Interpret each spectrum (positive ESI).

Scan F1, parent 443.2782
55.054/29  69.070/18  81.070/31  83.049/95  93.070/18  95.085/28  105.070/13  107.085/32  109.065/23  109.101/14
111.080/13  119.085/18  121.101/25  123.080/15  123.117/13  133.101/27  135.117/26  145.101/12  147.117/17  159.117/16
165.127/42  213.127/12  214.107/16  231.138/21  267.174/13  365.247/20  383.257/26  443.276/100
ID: The ion is C27H39O5+. Eluted at 399 s.
Fragment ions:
55.054 = C4H7+
69.070 = C5H9+
81.070 = C6H9+
83.049 = C5H7O+
93.070 = C7H9+
95.085 = C7H11+
105.070 = C8H9+
107.085 = C8H11+
109.065 = C7H9O+
109.101 = C8H13+
111.080 = C7H11O+
119.085 = C9H11+
123.080 = C8H11O+
123.117 = C9H15+
133.101 = C10H13+
135.117 = C10H15+
145.101 = C11H13+
147.117 = C11H15+
159.117 = C12H15+
165.127 = C11H17O+
213.127 = C15H17O+
231.138 = C15H19O2+
267.174 = C19H23O+
365.247 = C25H33O2+
383.257 = C25H35O3+
443.276 = precursor

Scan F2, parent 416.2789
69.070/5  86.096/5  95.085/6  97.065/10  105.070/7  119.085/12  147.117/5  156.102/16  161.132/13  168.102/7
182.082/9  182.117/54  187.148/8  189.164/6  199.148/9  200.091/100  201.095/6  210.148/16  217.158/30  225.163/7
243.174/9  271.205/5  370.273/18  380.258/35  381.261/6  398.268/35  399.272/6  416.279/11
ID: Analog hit: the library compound | CCC(C)c1c(O)c(C(=O)C2C3C(C)CC(C)CC3C=CC2C2(C)OC2C)c(O)n1C | [M+H]+ | delta -14.0157 | -CH2. Formula C25H37NO4, [M+H]+. Suggests one CH2 fewer (demethylated form or lower homolog). The scaffold is a hypothesis. Eluted at 399 s.
Fragment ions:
69.070 = C5H9+
86.096 = C5H12N+
95.085 = C7H11+
97.065 = C6H9O+
105.070 = C8H9+
119.085 = C9H11+
147.117 = C11H15+
156.102 = C8H14NO2+
161.132 = C12H17+
168.102 = C9H14NO2+
182.082 = C9H12NO3+
182.117 = C10H16NO2+
187.148 = C14H19+
199.148 = C15H19+
200.091 = C9H14NO4+
210.148 = C12H20NO2+
217.158 = C15H21O+
225.163 = C17H21+
243.174 = C17H23O+
370.273 = C24H36NO2+
380.258 = C25H34NO2+
398.268 = C25H36NO3+
416.279 = precursor

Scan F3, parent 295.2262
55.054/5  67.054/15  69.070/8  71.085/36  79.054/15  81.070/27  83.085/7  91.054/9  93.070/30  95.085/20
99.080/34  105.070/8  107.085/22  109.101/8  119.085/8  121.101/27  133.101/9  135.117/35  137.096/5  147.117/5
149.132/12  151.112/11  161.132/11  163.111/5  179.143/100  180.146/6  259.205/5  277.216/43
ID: C18H30O3, seen as [M+H]+: FA 18:3;O. Only the carbons, unsaturation and extra oxygens of the chain are known. Belongs to fatty acid. Eluted at 399 s.
Fragment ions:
55.054 = C4H7+
67.054 = C5H7+
69.070 = C5H9+
71.085 = C5H11+
79.054 = C6H7+
81.070 = C6H9+
83.085 = C6H11+
91.054 = C7H7+
93.070 = C7H9+
95.085 = C7H11+
99.080 = C6H11O+
105.070 = C8H9+
107.085 = C8H11+
109.101 = C8H13+
119.085 = C9H11+
133.101 = C10H13+
135.117 = C10H15+
137.096 = C9H13O+
147.117 = C11H15+
149.132 = C11H17+
151.112 = C10H15O+
161.132 = C12H17+
163.111 = C11H15O+
179.143 = C12H19O+
277.216 = C18H29O2+

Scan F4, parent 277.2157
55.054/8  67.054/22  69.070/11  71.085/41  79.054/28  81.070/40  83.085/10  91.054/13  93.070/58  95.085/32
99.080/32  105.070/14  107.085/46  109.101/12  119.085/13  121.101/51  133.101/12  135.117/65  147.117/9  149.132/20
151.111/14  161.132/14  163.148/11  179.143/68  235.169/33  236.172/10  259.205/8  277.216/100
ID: The ion is C18H29O2+. Possibly formed in the source. Eluted at 400 s.
Fragment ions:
55.054 = C4H7+
67.054 = C5H7+
69.070 = C5H9+
71.085 = C5H11+
79.054 = C6H7+
81.070 = C6H9+
83.085 = C6H11+
91.054 = C7H7+
93.070 = C7H9+
95.085 = C7H11+
99.080 = C6H11O+
105.070 = C8H9+
107.085 = C8H11+
109.101 = C8H13+
119.085 = C9H11+
133.101 = C10H13+
135.117 = C10H15+
147.117 = C11H15+
149.132 = C11H17+
151.111 = C10H15O+
161.132 = C12H17+
163.148 = C12H19+
179.143 = C12H19O+
235.169 = C15H23O2+
259.205 = C18H27O+
277.216 = precursor

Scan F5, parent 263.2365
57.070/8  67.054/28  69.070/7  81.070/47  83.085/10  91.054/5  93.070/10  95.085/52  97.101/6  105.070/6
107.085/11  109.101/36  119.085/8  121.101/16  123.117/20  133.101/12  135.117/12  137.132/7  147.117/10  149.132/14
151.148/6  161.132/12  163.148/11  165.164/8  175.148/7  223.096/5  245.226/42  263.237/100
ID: The ion is C18H31O+. Likely class: Fatty Acyls. Eluted at 400 s.
Fragment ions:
57.070 = C4H9+
67.054 = C5H7+
69.070 = C5H9+
81.070 = C6H9+
83.085 = C6H11+
91.054 = C7H7+
93.070 = C7H9+
95.085 = C7H11+
97.101 = C7H13+
105.070 = C8H9+
107.085 = C8H11+
109.101 = C8H13+
119.085 = C9H11+
123.117 = C9H15+
133.101 = C10H13+
135.117 = C10H15+
137.132 = C10H17+
147.117 = C11H15+
149.132 = C11H17+
151.148 = C11H19+
161.132 = C12H17+
163.148 = C12H19+
165.164 = C12H21+
175.148 = C13H19+
245.226 = C18H29+
263.237 = precursor

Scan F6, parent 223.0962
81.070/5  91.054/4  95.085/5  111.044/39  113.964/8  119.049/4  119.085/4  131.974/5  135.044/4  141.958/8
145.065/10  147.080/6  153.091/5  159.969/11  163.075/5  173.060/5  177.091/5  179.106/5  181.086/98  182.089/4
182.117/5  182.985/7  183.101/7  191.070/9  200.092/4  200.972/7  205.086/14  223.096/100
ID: Likely formula C12H14O4 ([M+H]+, ion C12H15O4+). Eluted at 401 s.
Fragment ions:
81.070 = C6H9+
95.085 = C7H11+
111.044 = C6H7O2+
119.049 = C8H7O+
135.044 = C8H7O2+
145.065 = C10H9O+
147.080 = C10H11O+
153.091 = C9H13O2+
163.075 = C10H11O2+
173.060 = C11H9O2+
177.091 = C11H13O2+
179.106 = C11H15O2+
181.086 = C10H13O3+
191.070 = C11H11O3+
205.086 = C12H13O3+
223.096 = precursor

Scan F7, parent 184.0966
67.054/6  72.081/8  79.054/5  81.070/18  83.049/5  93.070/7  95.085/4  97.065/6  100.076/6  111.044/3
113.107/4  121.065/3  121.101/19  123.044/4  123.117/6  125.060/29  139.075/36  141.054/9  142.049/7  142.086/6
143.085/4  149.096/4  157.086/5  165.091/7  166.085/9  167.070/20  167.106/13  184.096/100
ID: Likely formula C9H13NO3 ([M+H]+, ion C9H14NO3+). Eluted at 404 s.
Chance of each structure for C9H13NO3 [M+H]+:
3-Aipta, CC(=O)C1=C(O)C(C(C)C)NC1=O (20%)
none of these (80%)
Fragment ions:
67.054 = C5H7+
72.081 = C4H10N+
79.054 = C6H7+
81.070 = C6H9+
83.049 = C5H7O+
93.070 = C7H9+
95.085 = C7H11+
97.065 = C6H9O+
100.076 = C5H10NO+
111.044 = C6H7O2+
121.065 = C8H9O+
123.044 = C7H7O2+
125.060 = C7H9O2+
139.075 = C8H11O2+
141.054 = C7H9O3+
142.049 = C6H8NO3+
142.086 = C7H12NO2+
157.086 = C8H13O3+
166.085 = C9H12NO2+
167.070 = C9H11O3+
184.096 = precursor

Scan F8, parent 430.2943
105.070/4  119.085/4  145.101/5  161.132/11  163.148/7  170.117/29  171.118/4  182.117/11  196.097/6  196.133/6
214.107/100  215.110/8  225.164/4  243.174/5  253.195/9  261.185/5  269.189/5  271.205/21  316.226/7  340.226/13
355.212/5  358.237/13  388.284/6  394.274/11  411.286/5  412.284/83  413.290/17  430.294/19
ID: C26H39NO4, [M+H]+, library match (level 2). SMILES CC1OC1(C)C1C=CC2CC(C)CC(C)C2C1C(=O)c1c(O)c(C(C)CC)n(C)c1O. Eluted at 405 s.
Fragment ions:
105.070 = C8H9+
119.085 = C9H11+
145.101 = C11H13+
161.132 = C12H17+
163.148 = C12H19+
170.117 = C9H16NO2+
182.117 = C10H16NO2+
196.097 = C10H14NO3+
196.133 = C11H18NO2+
214.107 = C10H16NO4+
225.164 = C17H21+
243.174 = C17H23O+
261.185 = C17H25O2+
316.226 = C20H30NO2+
340.226 = C22H30NO2+
358.237 = C22H32NO3+
388.284 = C24H38NO3+
394.274 = C26H36NO2+
412.284 = C26H38NO3+
430.294 = precursor

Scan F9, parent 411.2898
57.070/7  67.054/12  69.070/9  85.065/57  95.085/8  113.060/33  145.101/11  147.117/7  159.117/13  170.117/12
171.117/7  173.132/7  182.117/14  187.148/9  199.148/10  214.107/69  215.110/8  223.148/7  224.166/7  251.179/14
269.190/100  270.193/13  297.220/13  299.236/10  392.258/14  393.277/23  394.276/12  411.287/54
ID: The ion is C27H39O3+. Likely class: Steroids and steroid derivatives. Eluted at 406 s.
Fragment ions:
57.070 = C4H9+
67.054 = C5H7+
69.070 = C5H9+
85.065 = C5H9O+
95.085 = C7H11+
113.060 = C6H9O2+
145.101 = C11H13+
147.117 = C11H15+
159.117 = C12H15+
171.117 = C13H15+
173.132 = C13H17+
187.148 = C14H19+
199.148 = C15H19+
223.148 = C17H19+
251.179 = C19H23+
269.190 = C19H25O+
297.220 = C21H29O+
299.236 = C21H31O+
411.287 = precursor

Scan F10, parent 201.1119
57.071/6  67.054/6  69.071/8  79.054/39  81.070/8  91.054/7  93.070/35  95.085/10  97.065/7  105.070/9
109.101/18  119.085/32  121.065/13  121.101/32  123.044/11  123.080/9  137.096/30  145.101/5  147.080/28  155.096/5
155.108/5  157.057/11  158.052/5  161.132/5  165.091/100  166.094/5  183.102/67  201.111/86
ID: The ion is C10H17O4+. Eluted at 406 s.
Fragment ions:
57.071 = C4H9+
67.054 = C5H7+
69.071 = C5H9+
79.054 = C6H7+
81.070 = C6H9+
91.054 = C7H7+
93.070 = C7H9+
95.085 = C7H11+
97.065 = C6H9O+
105.070 = C8H9+
109.101 = C8H13+
119.085 = C9H11+
121.065 = C8H9O+
123.044 = C7H7O2+
123.080 = C8H11O+
137.096 = C9H13O+
147.080 = C10H11O+
165.091 = C10H13O2+
183.102 = C10H15O3+
201.111 = precursor

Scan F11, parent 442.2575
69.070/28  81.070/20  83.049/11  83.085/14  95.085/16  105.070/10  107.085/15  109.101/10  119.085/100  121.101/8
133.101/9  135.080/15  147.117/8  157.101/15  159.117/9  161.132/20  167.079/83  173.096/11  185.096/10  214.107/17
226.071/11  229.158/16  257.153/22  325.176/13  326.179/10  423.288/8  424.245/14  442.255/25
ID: The ion is C26H36NO5+. Eluted at 407 s.
Fragment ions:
69.070 = C5H9+
81.070 = C6H9+
83.049 = C5H7O+
83.085 = C6H11+
95.085 = C7H11+
105.070 = C8H9+
107.085 = C8H11+
109.101 = C8H13+
119.085 = C9H11+
133.101 = C10H13+
135.080 = C9H11O+
147.117 = C11H15+
157.101 = C12H13+
159.117 = C12H15+
161.132 = C12H17+
173.096 = C12H13O+
185.096 = C13H13O+
214.107 = C10H16NO4+
226.071 = C10H12NO5+
229.158 = C16H21O+
257.153 = C17H21O2+
442.255 = precursor

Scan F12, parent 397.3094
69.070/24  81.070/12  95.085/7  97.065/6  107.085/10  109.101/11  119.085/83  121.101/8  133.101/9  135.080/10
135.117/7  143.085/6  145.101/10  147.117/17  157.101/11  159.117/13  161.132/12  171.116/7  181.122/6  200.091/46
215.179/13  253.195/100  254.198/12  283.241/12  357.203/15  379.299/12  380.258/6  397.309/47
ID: The ion is C27H41O2+. Eluted at 408 s.
Fragment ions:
69.070 = C5H9+
81.070 = C6H9+
95.085 = C7H11+
97.065 = C6H9O+
107.085 = C8H11+
109.101 = C8H13+
119.085 = C9H11+
133.101 = C10H13+
135.080 = C9H11O+
135.117 = C10H15+
143.085 = C11H11+
145.101 = C11H13+
147.117 = C11H15+
157.101 = C12H13+
159.117 = C12H15+
161.132 = C12H17+
171.116 = C13H15+
181.122 = C11H17O2+
215.179 = C16H23+
253.195 = C19H25+
283.241 = C21H31+
379.299 = C27H39O+
397.309 = precursor

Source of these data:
Organism: Alternaria
MS platform: Q Exactive
Study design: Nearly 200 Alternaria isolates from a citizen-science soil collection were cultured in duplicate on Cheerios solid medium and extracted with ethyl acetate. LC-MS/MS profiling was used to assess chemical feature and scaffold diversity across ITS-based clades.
Material: fungal culture extract
Time: 3 weeks
Extract: ethyl acetate
Method: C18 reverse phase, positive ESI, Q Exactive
Data set: Chemical and Genetic Fungal Diversity
Keywords: LCMS, ALTERNARIA
Repository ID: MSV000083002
